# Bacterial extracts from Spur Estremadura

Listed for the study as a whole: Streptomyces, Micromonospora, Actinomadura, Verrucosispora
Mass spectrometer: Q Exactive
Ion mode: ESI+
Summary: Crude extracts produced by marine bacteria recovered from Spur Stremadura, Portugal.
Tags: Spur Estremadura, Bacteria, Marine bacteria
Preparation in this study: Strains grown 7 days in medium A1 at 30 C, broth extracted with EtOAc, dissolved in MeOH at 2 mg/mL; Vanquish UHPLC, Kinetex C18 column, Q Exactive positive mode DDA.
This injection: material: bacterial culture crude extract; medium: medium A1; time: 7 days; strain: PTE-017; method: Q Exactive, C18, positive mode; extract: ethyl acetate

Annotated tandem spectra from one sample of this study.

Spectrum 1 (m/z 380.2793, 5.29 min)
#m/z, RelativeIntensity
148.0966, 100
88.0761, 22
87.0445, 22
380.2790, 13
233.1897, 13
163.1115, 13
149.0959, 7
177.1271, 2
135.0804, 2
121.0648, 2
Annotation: The ion is C22H38NO4+. (p = 0.99).
Peak formulas, by exact mass: 380.2790: precursor; 233.1897: C16H25O+; 163.1115: C11H15O+; 149.0959: C10H13O+; 148.0966: C6H14NO3+; 88.0761: C4H10NO+; 87.0445: C4H7O2+

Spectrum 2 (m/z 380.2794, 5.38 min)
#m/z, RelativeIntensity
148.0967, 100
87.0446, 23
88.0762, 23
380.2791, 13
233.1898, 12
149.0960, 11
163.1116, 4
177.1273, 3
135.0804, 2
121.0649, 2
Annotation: The ion is C22H38NO4+. (p = 0.99).
Peak formulas, by exact mass: 380.2791: precursor; 233.1898: C16H25O+; 163.1116: C11H15O+; 149.0960: C10H13O+; 148.0967: C6H14NO3+; 88.0762: C4H10NO+; 87.0446: C4H7O2+

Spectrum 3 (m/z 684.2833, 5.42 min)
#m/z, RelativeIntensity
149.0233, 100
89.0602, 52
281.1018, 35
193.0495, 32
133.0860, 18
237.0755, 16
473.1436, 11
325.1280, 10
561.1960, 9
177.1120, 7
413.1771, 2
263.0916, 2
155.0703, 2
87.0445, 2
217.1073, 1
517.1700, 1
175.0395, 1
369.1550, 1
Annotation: Likely formula C32H42O15 ([M+NH4]+, ion C32H46NO15+). Class: Benzene and substituted derivatives. (p = 0.95).
Ranked candidates for C32H42O15 [M+NH4]+: O=C(OCCOCCO)c1ccccc1C(=O)OCCOCCOC(=O)c1ccccc1C(=O)OCCOCCOCCOCCO (in silico), p=0.16; other, p=0.84
Peak formulas, by exact mass: 325.1280: C16H21O7+; 281.1018: C14H17O6+; 237.0755: C12H13O5+; 193.0495: C10H9O4+; 177.1120: C8H17O4+; 149.0233: C8H5O3+; 133.0860: C6H13O3+; 89.0602: C4H9O2+

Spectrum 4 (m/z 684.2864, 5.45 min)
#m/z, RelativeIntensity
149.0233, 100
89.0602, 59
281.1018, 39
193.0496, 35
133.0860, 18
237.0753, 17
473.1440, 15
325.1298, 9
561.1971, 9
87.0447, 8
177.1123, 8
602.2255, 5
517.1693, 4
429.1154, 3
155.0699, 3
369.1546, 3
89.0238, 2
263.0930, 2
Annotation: Likely formula C32H42O15 ([M+NH4]+, ion C32H46NO15+). Class: Benzene and substituted derivatives. (p = 0.95).
Ranked candidates for C32H42O15 [M+NH4]+: O=C(OCCOCCO)c1ccccc1C(=O)OCCOCCOC(=O)c1ccccc1C(=O)OCCOCCOCCOCCO (in silico), p=0.16; other, p=0.84
Peak formulas, by exact mass: 602.2255: C30H36NO12+ (C2H10O3 lost); 325.1298: C16H21O7+; 281.1018: C14H17O6+; 237.0753: C12H13O5+; 193.0496: C10H9O4+; 177.1123: C8H17O4+; 149.0233: C8H5O3+; 133.0860: C6H13O3+; 89.0602: C4H9O2+; 87.0447: C4H7O2+

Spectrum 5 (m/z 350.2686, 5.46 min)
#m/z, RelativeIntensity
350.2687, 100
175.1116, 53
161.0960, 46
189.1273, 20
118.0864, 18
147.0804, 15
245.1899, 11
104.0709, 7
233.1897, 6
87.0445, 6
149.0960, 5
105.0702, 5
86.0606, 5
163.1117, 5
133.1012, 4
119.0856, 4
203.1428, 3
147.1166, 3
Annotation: Ion formula probably C21H36NO3+. (p = 0.88).
Peak formulas, by exact mass: 350.2687: precursor; 245.1899: C17H25O+; 233.1897: C16H25O+; 203.1428: C14H19O+; 189.1273: C13H17O+; 175.1116: C12H15O+; 163.1117: C11H15O+; 161.0960: C11H13O+; 149.0960: C10H13O+; 147.1166: C11H15+; 147.0804: C10H11O+; 133.1012: C10H13+; 119.0856: C9H11+; 118.0864: C5H12NO2+; 105.0702: C8H9+; 104.0709: C4H10NO2+; 87.0445: C4H7O2+; 86.0606: C4H8NO+

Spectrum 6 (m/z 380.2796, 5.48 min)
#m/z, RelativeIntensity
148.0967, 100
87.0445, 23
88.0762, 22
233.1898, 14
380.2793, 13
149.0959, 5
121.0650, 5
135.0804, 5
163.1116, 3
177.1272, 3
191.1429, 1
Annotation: Ion formula probably C22H38NO4+. (p = 0.90).
Peak formulas, by exact mass: 380.2793: precursor; 233.1898: C16H25O+; 149.0959: C10H13O+; 148.0967: C6H14NO3+; 135.0804: C9H11O+; 121.0650: C8H9O+; 88.0762: C4H10NO+; 87.0445: C4H7O2+

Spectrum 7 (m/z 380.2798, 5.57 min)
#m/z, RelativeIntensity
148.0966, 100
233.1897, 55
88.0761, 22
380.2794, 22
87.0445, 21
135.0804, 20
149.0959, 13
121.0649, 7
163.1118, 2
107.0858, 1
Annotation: Ion formula probably C22H38NO4+. (p = 0.90).
Peak formulas, by exact mass: 380.2794: precursor; 233.1897: C16H25O+; 149.0959: C10H13O+; 148.0966: C6H14NO3+; 135.0804: C9H11O+; 121.0649: C8H9O+; 88.0761: C4H10NO+; 87.0445: C4H7O2+

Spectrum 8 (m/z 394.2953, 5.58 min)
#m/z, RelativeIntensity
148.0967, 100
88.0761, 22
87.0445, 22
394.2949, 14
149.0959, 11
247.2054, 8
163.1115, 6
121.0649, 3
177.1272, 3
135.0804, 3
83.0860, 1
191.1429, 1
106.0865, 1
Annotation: Ion formula probably C23H40NO4+. (p = 0.86).
Peak formulas, by exact mass: 394.2949: precursor; 247.2054: C17H27O+; 163.1115: C11H15O+; 149.0959: C10H13O+; 148.0967: C6H14NO3+; 88.0761: C4H10NO+; 87.0445: C4H7O2+

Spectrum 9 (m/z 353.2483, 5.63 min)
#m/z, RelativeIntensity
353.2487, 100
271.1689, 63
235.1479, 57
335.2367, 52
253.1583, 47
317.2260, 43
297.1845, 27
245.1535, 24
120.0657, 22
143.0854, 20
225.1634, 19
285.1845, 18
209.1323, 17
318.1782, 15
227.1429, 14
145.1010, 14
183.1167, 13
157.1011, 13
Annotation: The ion is C24H33O2+. Class: Steroids and steroid derivatives. (p = 0.99).
Peak formulas, by exact mass: 353.2487: precursor; 335.2367: C24H31O+ (H2O lost); 317.2260: C24H29+ (2 H2O lost); 297.1845: C20H25O2+ (C4H8 lost); 285.1845: C19H25O2+ (C5H8 lost); 271.1689: C18H23O2+ (C6H10 lost); 253.1583: C18H21O+; 245.1535: C16H21O2+; 235.1479: C18H19+; 227.1429: C16H19O+; 225.1634: C17H21+; 209.1323: C16H17+; 183.1167: C14H15+; 157.1011: C12H13+; 145.1010: C11H13+; 143.0854: C11H11+

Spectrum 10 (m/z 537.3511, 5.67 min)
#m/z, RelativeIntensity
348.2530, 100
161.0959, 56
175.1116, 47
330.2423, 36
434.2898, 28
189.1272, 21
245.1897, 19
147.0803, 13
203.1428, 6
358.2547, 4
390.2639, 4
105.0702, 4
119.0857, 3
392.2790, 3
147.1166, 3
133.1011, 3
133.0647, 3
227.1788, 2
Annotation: Not annotated.

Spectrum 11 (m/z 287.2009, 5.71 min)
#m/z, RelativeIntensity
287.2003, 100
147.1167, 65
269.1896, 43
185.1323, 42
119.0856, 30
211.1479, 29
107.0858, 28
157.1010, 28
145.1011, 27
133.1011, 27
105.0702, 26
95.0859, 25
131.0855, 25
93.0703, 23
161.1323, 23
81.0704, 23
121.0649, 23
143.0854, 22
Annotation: The ion is C19H27O2+. (p = 1.00).
Peak formulas, by exact mass: 287.2003: precursor; 269.1896: C19H25O+ (H2O lost); 211.1479: C16H19+ (C3H8O2 lost); 185.1323: C14H17+; 161.1323: C12H17+; 157.1010: C12H13+; 147.1167: C11H15+; 145.1011: C11H13+; 143.0854: C11H11+; 133.1011: C10H13+; 131.0855: C10H11+; 121.0649: C8H9O+; 119.0856: C9H11+; 107.0858: C8H11+; 105.0702: C8H9+; 95.0859: C7H11+; 93.0703: C7H9+; 81.0704: C6H9+

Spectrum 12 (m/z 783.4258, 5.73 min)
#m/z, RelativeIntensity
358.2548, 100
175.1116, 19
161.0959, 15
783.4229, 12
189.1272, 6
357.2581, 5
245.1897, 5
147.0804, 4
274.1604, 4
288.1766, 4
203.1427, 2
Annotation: No confident match or formula.

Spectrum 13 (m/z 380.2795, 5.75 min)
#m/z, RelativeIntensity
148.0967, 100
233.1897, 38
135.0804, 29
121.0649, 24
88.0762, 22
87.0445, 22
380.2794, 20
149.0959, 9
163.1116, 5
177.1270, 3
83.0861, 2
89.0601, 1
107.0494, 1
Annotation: Ion formula probably C22H38NO4+. (p = 0.90).
Peak formulas, by exact mass: 380.2794: precursor; 233.1897: C16H25O+; 163.1116: C11H15O+; 149.0959: C10H13O+; 148.0967: C6H14NO3+; 135.0804: C9H11O+; 121.0649: C8H9O+; 88.0762: C4H10NO+; 87.0445: C4H7O2+

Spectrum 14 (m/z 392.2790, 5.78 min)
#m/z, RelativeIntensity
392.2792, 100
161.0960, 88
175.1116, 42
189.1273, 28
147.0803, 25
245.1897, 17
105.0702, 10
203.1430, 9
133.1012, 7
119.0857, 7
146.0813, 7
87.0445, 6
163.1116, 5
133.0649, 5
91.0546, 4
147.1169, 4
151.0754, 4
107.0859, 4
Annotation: The ion is best explained as C23H38NO4+.
Peak formulas, by exact mass: 392.2792: precursor; 245.1897: C17H25O+; 203.1430: C14H19O+; 189.1273: C13H17O+; 175.1116: C12H15O+; 163.1116: C11H15O+; 161.0960: C11H13O+; 151.0754: C9H11O2+; 147.1169: C11H15+; 147.0803: C10H11O+; 146.0813: C6H12NO3+; 133.1012: C10H13+; 133.0649: C9H9O+; 119.0857: C9H11+; 107.0859: C8H11+; 105.0702: C8H9+; 91.0546: C7H7+; 87.0445: C4H7O2+

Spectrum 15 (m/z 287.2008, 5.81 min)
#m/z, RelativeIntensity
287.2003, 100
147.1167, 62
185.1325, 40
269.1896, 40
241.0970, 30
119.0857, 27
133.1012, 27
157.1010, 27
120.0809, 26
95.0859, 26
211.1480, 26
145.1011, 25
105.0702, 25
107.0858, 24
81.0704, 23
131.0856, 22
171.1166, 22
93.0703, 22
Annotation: Formula only (level 4): ion C19H27O2+; adduct uncertain.
Peak formulas, by exact mass: 287.2003: precursor; 269.1896: C19H25O+ (H2O lost); 211.1480: C16H19+ (C3H8O2 lost); 185.1325: C14H17+; 171.1166: C13H15+; 157.1010: C12H13+; 147.1167: C11H15+; 145.1011: C11H13+; 133.1012: C10H13+; 131.0856: C10H11+; 119.0857: C9H11+; 107.0858: C8H11+; 105.0702: C8H9+; 95.0859: C7H11+; 93.0703: C7H9+; 81.0704: C6H9+

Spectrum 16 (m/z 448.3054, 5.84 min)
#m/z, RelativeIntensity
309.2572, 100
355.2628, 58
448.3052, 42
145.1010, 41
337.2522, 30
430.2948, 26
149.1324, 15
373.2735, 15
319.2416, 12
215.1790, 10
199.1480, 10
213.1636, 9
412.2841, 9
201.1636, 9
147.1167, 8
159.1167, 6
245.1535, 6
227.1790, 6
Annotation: The ion is C26H42NO5+. Class: Steroids and steroid derivatives. (p = 1.00).
Peak formulas, by exact mass: 448.3052: precursor; 430.2948: C26H40NO4+ (H2O lost); 412.2841: C26H38NO3+ (2 H2O lost); 373.2735: C24H37O3+ (C2H5NO2 lost); 355.2628: C24H35O2+ (C2H7NO3 lost); 337.2522: C24H33O+; 319.2416: C24H31+; 309.2572: C23H33+; 245.1535: C16H21O2+; 227.1790: C17H23+; 215.1790: C16H23+; 213.1636: C16H21+; 201.1636: C15H21+; 199.1480: C15H19+; 159.1167: C12H15+; 149.1324: C11H17+; 147.1167: C11H15+; 145.1010: C11H13+

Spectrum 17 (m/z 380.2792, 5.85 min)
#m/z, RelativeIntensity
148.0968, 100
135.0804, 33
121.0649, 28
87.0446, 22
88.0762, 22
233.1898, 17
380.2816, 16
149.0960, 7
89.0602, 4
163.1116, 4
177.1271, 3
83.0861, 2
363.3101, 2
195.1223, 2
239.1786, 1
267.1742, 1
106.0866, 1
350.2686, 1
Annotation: The ion is C22H38NO4+. (p = 0.99).
Peak formulas, by exact mass: 380.2816: precursor; 233.1898: C16H25O+; 149.0960: C10H13O+; 148.0968: C6H14NO3+; 135.0804: C9H11O+; 121.0649: C8H9O+; 88.0762: C4H10NO+; 87.0446: C4H7O2+

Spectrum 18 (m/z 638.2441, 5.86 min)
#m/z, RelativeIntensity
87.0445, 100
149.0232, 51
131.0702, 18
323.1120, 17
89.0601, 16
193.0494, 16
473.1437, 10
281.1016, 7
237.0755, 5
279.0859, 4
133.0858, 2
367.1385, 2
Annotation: Likely formula C30H36O14 ([M+NH4]+, ion C30H40NO14+). (p = 0.90).
Ranked candidates for C30H36O14 [M+NH4]+: CC(=O)OCCOCCOC(=O)c1ccccc1C(=O)OCCOCCOC(=O)c1ccccc1C(=O)OCCOCCO (in silico), p=0.15; other, p=0.85
Peak formulas, by exact mass: 473.1437: C24H25O10+; 323.1120: C16H19O7+; 281.1016: C14H17O6+; 279.0859: C14H15O6+; 237.0755: C12H13O5+; 193.0494: C10H9O4+; 149.0232: C8H5O3+; 131.0702: C6H11O3+; 89.0601: C4H9O2+; 87.0445: C4H7O2+

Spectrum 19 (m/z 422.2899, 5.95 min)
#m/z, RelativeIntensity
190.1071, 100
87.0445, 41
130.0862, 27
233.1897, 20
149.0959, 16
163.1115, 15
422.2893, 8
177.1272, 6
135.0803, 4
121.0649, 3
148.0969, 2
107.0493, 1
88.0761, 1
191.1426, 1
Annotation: Ion formula probably C24H40NO5+. (p = 0.89).
Peak formulas, by exact mass: 422.2893: precursor; 233.1897: C16H25O+; 190.1071: C8H16NO4+; 177.1272: C12H17O+; 163.1115: C11H15O+; 149.0959: C10H13O+; 130.0862: C6H12NO2+; 87.0445: C4H7O2+

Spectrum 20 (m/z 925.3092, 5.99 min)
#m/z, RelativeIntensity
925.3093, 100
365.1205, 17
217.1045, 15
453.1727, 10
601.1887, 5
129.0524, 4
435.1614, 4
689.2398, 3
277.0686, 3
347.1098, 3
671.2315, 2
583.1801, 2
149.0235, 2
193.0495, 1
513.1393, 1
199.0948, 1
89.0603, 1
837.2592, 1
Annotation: Likely formula C44H54O20 ([M+Na]+, ion C44H54NaO20+). Class: Benzene and substituted derivatives. (p = 0.96).
Ranked candidates for C44H54O20 [M+Na]+: O=C(OCCOCCO)c1ccccc1C(=O)OCCOCCOC(=O)c1ccccc1C(=O)OCCOCCOC(=O)c1ccccc1C(=O)OCCOCCOCCOCCO (in silico), p=0.22; other, p=0.78
Peak formulas, by exact mass: 925.3093: precursor; 453.1727: C20H30NaO10+; 435.1614: C20H28NaO9+; 365.1205: C16H22NaO8+; 347.1098: C16H20NaO7+; 277.0686: C12H14NaO6+; 217.1045: C8H18NaO5+; 199.0948: C8H16NaO4+; 193.0495: C10H9O4+; 149.0235: C8H5O3+; 129.0524: C4H10NaO3+; 89.0603: C4H9O2+
